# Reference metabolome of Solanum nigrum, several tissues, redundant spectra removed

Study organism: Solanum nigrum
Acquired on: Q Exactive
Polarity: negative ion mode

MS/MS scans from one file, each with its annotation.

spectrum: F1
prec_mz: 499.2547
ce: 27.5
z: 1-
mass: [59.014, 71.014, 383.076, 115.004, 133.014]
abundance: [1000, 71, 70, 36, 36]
ann: ["C2H3O2-", "C3H3O2-", null, null, null]
ID: Best formula C25H40O10 as [M-H]-; not identified further.

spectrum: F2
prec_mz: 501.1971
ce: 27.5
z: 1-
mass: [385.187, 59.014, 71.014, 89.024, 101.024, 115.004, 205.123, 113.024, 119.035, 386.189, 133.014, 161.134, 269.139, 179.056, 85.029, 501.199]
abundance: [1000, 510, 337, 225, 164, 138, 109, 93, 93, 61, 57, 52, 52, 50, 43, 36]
ann: ["C19H29O8- loss of C4H4O4", "C2H3O2-", "C3H3O2-", "C3H5O3-", "C4H5O3-", "C4H3O4-", "C13H17O2-", "C5H5O3-", "C4H7O4-", null, "C4H5O5-", "C12H17-", "C14H21O5-", "C6H11O6-", "C4H5O2-", "C23H33O12- (precursor)"]
ID: C23H33O12-; most likely C23H34O12 as [M-H]-. No structure assigned. Confidence 0.99.

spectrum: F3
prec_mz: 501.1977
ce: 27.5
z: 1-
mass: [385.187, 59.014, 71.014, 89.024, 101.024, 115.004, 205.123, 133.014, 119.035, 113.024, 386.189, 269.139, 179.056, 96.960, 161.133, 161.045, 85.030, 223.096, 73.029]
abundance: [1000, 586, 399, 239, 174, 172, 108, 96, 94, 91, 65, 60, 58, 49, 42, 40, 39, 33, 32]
ann: ["C19H29O8- loss of C4H4O4", "C2H3O2-", "C3H3O2-", "C3H5O3-", "C4H5O3-", "C4H3O4-", "C13H17O2-", "C4H5O5-", "C4H7O4-", "C5H5O3-", null, "C14H21O5-", "C6H11O6-", null, "C12H17-", "C6H9O5-", null, null, null]
ID: C23H33O12-; most likely C23H34O12 as [M-H]-. No structure assigned. Confidence 0.99.

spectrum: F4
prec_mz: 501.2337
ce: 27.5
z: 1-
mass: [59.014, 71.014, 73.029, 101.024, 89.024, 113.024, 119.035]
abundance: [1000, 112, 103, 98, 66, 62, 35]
ann: ["C2H3O2-", "C3H3O2-", "C3H5O2-", "C4H5O3-", "C3H5O3-", "C5H5O3-", null]
ID: C24H37O11-; most likely C24H38O11 as [M-H]-. No structure assigned. Likely class: Prenol lipids. Confidence 0.98.

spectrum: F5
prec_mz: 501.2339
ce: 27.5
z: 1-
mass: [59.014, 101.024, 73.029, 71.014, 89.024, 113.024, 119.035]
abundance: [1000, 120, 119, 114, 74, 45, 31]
ann: ["C2H3O2-", "C4H5O3-", "C3H5O2-", "C3H3O2-", "C3H5O3-", "C5H5O3-", null]
ID: C24H37O11-; most likely C24H38O11 as [M-H]-. No structure assigned. Likely class: Prenol lipids. Confidence 0.98.

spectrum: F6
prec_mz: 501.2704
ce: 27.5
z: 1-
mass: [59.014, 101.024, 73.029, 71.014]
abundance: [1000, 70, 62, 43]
ann: ["C2H3O2-", "C4H5O3-", "C3H5O2-", "C3H3O2-"]
ID: Ion C25H41O10-; neutral C25H42O10, RDBE 5; structure open.

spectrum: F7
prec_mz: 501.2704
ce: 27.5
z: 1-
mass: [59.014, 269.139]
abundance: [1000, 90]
ann: ["C2H3O2-", null]
ID: The ion is C25H41O10-. Confidence 0.90.

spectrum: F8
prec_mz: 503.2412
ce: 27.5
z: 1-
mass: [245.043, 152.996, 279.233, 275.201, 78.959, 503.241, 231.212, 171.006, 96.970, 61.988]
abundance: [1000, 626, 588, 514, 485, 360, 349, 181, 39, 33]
ann: ["C6H14O8P-", "C3H6O5P-", null, null, "O3P-", "C24H40O9P- (precursor)", "C17H27-", "C3H8O6P-", null, null]
ID: [M-H]- of LPG 18:4, C24H41O9P (rule-based lipid annotation).
